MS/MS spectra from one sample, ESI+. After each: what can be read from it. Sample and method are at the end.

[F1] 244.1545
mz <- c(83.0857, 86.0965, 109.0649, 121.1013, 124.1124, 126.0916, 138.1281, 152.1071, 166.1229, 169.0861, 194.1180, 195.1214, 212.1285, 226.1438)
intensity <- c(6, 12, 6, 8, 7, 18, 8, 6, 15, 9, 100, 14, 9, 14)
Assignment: Ion formula C12H22NO4+; adduct and structure open. Elutes at 3.0 min.
Peak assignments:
  226.1438 C12H20NO3+
  212.1285 C11H18NO3+
  194.1180 C11H16NO2+
  169.0861 C9H13O3+
  166.1229 C10H16NO+
  152.1071 C9H14NO+
  138.1281 C9H16N+
  126.0916 C7H12NO+
  124.1124 C8H14N+
  121.1013 C9H13+
  109.0649 C7H9O+
  86.0965 C5H12N+
  83.0857 C6H11+

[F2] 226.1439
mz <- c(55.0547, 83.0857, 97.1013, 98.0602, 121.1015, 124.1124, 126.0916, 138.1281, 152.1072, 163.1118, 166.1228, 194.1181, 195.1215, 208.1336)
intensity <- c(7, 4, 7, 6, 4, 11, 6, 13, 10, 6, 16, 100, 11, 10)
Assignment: Ion formula C12H20NO3+; adduct and structure open. Elutes at 3.0 min.
Peak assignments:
  208.1336 C12H18NO2+
  194.1181 C11H16NO2+
  166.1228 C10H16NO+
  163.1118 C11H15O+
  152.1072 C9H14NO+
  138.1281 C9H16N+
  126.0916 C7H12NO+
  124.1124 C8H14N+
  98.0602 C5H8NO+
  97.1013 C7H13+
  55.0547 C4H7+

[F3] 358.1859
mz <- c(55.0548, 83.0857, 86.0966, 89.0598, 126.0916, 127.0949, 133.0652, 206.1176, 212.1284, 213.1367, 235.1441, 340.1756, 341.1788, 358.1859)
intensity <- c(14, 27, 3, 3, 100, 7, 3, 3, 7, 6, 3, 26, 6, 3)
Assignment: Formula only (level 4): ion C17H28NO7+; adduct uncertain. Elutes at 3.0 min.
Peak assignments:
  358.1859 C17H28NO7+ precursor
  340.1756 C17H26NO6+
  212.1284 C11H18NO3+
  126.0916 C7H12NO+
  83.0857 C6H11+
  55.0548 C4H7+

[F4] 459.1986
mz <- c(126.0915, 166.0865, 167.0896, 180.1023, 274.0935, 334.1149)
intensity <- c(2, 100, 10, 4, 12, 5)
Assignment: Ion C21H27N6O6+; neutral C21H26N6O6, RDBE 12; structure open. Elutes at 3.0 min.
Peak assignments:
  334.1149 C14H16N5O5+
  274.0935 C12H12N5O3+
  180.1023 C10H14NO2+
  166.0865 C9H12NO2+

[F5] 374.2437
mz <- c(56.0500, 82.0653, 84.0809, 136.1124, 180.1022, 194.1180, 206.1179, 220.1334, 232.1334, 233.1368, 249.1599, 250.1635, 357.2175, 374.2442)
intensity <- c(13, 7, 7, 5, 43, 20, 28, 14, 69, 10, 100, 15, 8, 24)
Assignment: C21H32N3O3+; most likely C21H31N3O3 as [M+H]+. No structure assigned. Elutes at 3.1 min.
Peak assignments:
  374.2442 C21H32N3O3+ precursor
  357.2175 C21H29N2O3+
  249.1599 C14H21N2O2+
  232.1334 C14H18NO2+
  220.1334 C13H18NO2+
  206.1179 C12H16NO2+
  194.1180 C11H16NO2+
  180.1022 C10H14NO2+
  136.1124 C9H14N+
  84.0809 C5H10N+
  82.0653 C5H8N+
  56.0500 C3H6N+

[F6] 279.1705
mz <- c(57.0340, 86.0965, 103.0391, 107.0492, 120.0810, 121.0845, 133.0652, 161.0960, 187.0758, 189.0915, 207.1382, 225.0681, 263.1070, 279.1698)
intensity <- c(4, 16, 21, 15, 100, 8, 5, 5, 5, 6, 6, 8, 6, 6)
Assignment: C15H23N2O3+; most likely C15H22N2O3 as [M+H]+. No structure assigned. Elutes at 3.1 min.
Possible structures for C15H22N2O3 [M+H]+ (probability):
  0.11 Phenylalanylisoleucine, CCC(C)C(NC(=O)C(N)Cc1ccccc1)C(=O)O
  0.89 not listed
Peak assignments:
  279.1698 C15H23N2O3+ precursor
  207.1382 C13H19O2+
  189.0915 C12H13O2+
  187.0758 C12H11O2+
  161.0960 C11H13O+
  133.0652 C9H9O+
  120.0810 C8H10N+
  107.0492 C7H7O+
  103.0391 C4H7O3+
  86.0965 C5H12N+
  57.0340 C3H5O+

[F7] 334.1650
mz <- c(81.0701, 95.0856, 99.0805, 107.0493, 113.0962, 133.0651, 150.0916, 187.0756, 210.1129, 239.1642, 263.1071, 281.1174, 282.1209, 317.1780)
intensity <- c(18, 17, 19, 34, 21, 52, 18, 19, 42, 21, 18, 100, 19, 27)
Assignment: Ion formula C18H24NO5+; adduct and structure open. Elutes at 3.1 min.
Peak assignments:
  281.1174 C18H17O3+
  263.1071 C18H15O2+
  210.1129 C11H16NO3+
  187.0756 C12H11O2+
  150.0916 C9H12NO+
  133.0651 C9H9O+
  113.0962 C7H13O+
  107.0493 C7H7O+
  99.0805 C6H11O+
  95.0856 C7H11+
  81.0701 C6H9+

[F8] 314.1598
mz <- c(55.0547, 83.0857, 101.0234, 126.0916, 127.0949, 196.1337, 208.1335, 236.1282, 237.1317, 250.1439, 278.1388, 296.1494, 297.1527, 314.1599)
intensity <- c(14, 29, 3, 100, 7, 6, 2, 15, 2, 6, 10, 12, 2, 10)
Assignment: Ion formula C15H24NO6+; adduct and structure open. Class: Carboxylic acids and derivatives. Elutes at 3.1 min.
Peak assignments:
  314.1599 C15H24NO6+ precursor
  296.1494 C15H22NO5+
  278.1388 C15H20NO4+
  250.1439 C14H20NO3+
  236.1282 C13H18NO3+
  196.1337 C11H18NO2+
  126.0916 C7H12NO+
  83.0857 C6H11+
  55.0547 C4H7+

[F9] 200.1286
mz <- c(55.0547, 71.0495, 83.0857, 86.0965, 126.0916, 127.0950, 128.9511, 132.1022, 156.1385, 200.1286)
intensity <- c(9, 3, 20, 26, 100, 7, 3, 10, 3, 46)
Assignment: C10H18NO3+; most likely C10H17NO3 as [M+H]+. No structure assigned. Elutes at 3.1 min.
Peak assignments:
  200.1286 C10H18NO3+ precursor
  132.1022 C6H14NO2+
  126.0916 C7H12NO+
  86.0965 C5H12N+
  83.0857 C6H11+
  55.0547 C4H7+

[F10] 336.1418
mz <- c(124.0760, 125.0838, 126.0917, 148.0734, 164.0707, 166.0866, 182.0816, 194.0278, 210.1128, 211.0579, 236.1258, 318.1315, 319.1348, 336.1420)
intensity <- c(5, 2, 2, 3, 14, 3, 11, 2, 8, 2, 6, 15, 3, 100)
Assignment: Ion formula C15H23NNaO6+; adduct and structure open. Another ion of the same compound would help confirm this. Elutes at 3.1 min.
Peak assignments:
  336.1420 C15H23NNaO6+ precursor
  318.1315 C15H21NNaO5+
  236.1258 C11H19NNaO3+
  211.0579 C8H12NaO5+
  210.1128 C11H16NO3+
  182.0816 C9H12NO3+
  166.0866 C9H12NO2+
  164.0707 C9H10NO2+
  148.0734 C7H11NNaO+
  126.0917 C7H12NO+
  124.0760 C7H10NO+

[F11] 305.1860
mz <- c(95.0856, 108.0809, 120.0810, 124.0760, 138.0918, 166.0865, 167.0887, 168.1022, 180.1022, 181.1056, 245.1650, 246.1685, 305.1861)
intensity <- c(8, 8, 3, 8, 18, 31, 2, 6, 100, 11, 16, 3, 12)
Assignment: Ion formula C17H25N2O3+; adduct and structure open. Elutes at 3.2 min.
Peak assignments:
  305.1861 C17H25N2O3+ precursor
  245.1650 C15H21N2O+
  180.1022 C10H14NO2+
  168.1022 C9H14NO2+
  166.0865 C9H12NO2+
  138.0918 C8H12NO+
  124.0760 C7H10NO+
  108.0809 C7H10N+
  95.0856 C7H11+

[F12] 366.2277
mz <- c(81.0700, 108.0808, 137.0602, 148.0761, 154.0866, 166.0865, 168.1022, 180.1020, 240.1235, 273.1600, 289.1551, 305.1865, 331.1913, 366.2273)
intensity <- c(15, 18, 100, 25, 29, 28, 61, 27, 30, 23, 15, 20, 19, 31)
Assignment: Tentative composition C20H32NO5+. Elutes at 3.2 min.
Peak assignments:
  366.2273 C20H32NO5+ precursor
  331.1913 C20H27O4+
  240.1235 C12H18NO4+
  180.1020 C10H14NO2+
  168.1022 C9H14NO2+
  166.0865 C9H12NO2+
  154.0866 C8H12NO2+
  148.0761 C9H10NO+
  137.0602 C8H9O2+
  108.0808 C7H10N+
  81.0700 C6H9+

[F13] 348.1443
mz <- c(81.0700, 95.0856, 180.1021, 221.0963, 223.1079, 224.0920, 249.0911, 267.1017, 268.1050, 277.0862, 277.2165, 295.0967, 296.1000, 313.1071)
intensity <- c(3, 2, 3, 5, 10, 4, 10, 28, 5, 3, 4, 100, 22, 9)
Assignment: C18H22NO6+; most likely C18H18O6 as [M+NH4]+. No structure assigned. Elutes at 3.2 min.
Possible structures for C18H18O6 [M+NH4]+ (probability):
  0.21 O=C(O)CCc1ccc(O)c(-c2cc(CCC(=O)O)ccc2O)c1
  0.05 2,2-bis(3-hydroxyphenyl)hexanedioic acid, O=C(O)CCCC(C(=O)O)(c1cccc(O)c1)c1cccc(O)c1
  0.74 not listed
Peak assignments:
  313.1071 C18H17O5+
  295.0967 C18H15O4+
  267.1017 C17H15O3+
  249.0911 C17H13O2+
  224.0920 C11H14NO4+
  221.0963 C16H13O+

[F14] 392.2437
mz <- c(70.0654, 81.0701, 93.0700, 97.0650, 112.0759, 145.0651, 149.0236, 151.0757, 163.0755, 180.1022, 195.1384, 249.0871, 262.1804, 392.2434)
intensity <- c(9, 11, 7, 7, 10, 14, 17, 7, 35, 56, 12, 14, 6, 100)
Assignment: Ion formula C22H34NO5+; adduct and structure open. Elutes at 3.2 min.
Peak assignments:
  392.2434 C22H34NO5+ precursor
  262.1804 C16H24NO2+
  195.1384 C12H19O2+
  180.1022 C10H14NO2+
  163.0755 C10H11O2+
  151.0757 C9H11O2+
  149.0236 C8H5O3+
  145.0651 C10H9O+
  112.0759 C6H10NO+
  97.0650 C6H9O+
  93.0700 C7H9+
  81.0701 C6H9+
  70.0654 C4H8N+

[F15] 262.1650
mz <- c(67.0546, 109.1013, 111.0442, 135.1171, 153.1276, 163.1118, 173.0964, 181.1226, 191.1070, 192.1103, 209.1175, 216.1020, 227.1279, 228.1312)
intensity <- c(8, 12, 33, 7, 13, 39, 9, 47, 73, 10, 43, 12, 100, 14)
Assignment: C12H24NO5+; most likely C12H20O5 as [M+NH4]+. No structure assigned. Elutes at 3.3 min.
Possible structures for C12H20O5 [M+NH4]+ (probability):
  0.30 4-Oxododecanedioic acid, O=C(O)CCCCCCCC(=O)CCC(=O)O
  0.04 6-Oxododecanedioic acid, O=C(O)CCCCCC(=O)CCCCC(=O)O
  0.66 not listed
Peak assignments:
  227.1279 C12H19O4+
  209.1175 C12H17O3+
  191.1070 C12H15O2+
  181.1226 C11H17O2+
  173.0964 C12H13O+
  163.1118 C11H15O+
  153.1276 C10H17O+
  135.1171 C10H15+
  111.0442 C6H7O2+
  109.1013 C8H13+
  67.0546 C5H7+

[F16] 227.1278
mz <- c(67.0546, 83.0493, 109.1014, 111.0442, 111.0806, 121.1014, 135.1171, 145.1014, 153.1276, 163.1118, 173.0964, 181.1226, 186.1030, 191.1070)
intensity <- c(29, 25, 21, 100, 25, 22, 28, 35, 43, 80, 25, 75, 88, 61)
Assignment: Ion formula C12H19O4+; adduct and structure open. Possibly formed in the source. Elutes at 3.3 min.
Peak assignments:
  191.1070 C12H15O2+
  181.1226 C11H17O2+
  173.0964 C12H13O+
  163.1118 C11H15O+
  153.1276 C10H17O+
  145.1014 C11H13+
  135.1171 C10H15+
  121.1014 C9H13+
  111.0806 C7H11O+
  111.0442 C6H7O2+
  109.1014 C8H13+
  83.0493 C5H7O+
  67.0546 C5H7+

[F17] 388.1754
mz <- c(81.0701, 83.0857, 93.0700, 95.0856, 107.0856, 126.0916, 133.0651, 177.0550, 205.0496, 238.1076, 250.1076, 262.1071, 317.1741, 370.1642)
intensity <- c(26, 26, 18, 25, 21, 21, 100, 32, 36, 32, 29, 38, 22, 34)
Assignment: Tentative composition C21H26NO6+. Elutes at 3.3 min.
Peak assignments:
  370.1642 C21H24NO5+
  262.1071 C14H16NO4+
  250.1076 C13H16NO4+
  238.1076 C12H16NO4+
  205.0496 C11H9O4+
  177.0550 C10H9O3+
  133.0651 C9H9O+
  126.0916 C7H12NO+
  107.0856 C8H11+
  95.0856 C7H11+
  93.0700 C7H9+
  83.0857 C6H11+
  81.0701 C6H9+

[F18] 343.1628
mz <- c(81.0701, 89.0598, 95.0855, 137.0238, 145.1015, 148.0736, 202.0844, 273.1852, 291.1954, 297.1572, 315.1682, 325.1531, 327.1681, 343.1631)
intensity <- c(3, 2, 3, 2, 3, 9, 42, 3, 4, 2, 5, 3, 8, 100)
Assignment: Ion formula C17H24N2NaO4+; adduct and structure open. Elutes at 3.3 min.
Peak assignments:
  343.1631 C17H24N2NaO4+ precursor
  325.1531 C17H22N2NaO3+
  315.1682 C16H24N2NaO3+
  297.1572 C16H22N2NaO2+
  202.0844 C10H13NNaO2+
  148.0736 C7H11NNaO+
  145.1015 C11H13+
  137.0238 C7H5O3+
  95.0855 C7H11+
  81.0701 C6H9+

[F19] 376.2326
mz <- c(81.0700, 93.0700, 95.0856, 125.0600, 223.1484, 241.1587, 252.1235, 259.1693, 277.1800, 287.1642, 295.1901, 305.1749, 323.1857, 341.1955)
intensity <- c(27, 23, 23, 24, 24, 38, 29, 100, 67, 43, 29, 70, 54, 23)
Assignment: C18H34NO7+; most likely C18H30O7 as [M+NH4]+. No structure assigned. Elutes at 3.5 min.
Peak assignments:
  341.1955 C18H29O6+
  323.1857 C18H27O5+
  305.1749 C18H25O4+
  295.1901 C17H27O4+
  287.1642 C18H23O3+
  277.1800 C17H25O3+
  259.1693 C17H23O2+
  241.1587 C17H21O+
  125.0600 C7H9O2+
  95.0856 C7H11+
  93.0700 C7H9+
  81.0700 C6H9+

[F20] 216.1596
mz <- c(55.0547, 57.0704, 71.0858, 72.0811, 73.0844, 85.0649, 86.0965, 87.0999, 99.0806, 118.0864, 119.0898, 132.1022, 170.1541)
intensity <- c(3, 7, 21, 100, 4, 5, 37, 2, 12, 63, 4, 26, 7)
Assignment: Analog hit: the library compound | CCCCCCCCC(=O)NC(CCC)C(=O)O | [M+H]+ | delta -42.0470 | -C3H6. Likely C11H21NO3, observed as [M+H]+. Suggests C3H6 fewer (shorter chain). The link is tentative. Elutes at 3.6 min.
Peak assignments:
  170.1541 C10H20NO+
  132.1022 C6H14NO2+
  118.0864 C5H12NO2+
  99.0806 C6H11O+
  86.0965 C5H12N+
  85.0649 C5H9O+
  72.0811 C4H10N+
  71.0858 C5H11+
  57.0704 C4H9+
  55.0547 C4H7+

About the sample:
Organism: Homo sapiens
MS platform: Q Exactive
Preparation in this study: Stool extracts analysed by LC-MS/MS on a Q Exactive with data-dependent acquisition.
Study design: The design supports comparisons over treatment time and between disease groups.
Clinical group: ulcerative colitis
Time: week 14
Material: feces
Project: Untargeted Metabolomics Samples UCSD
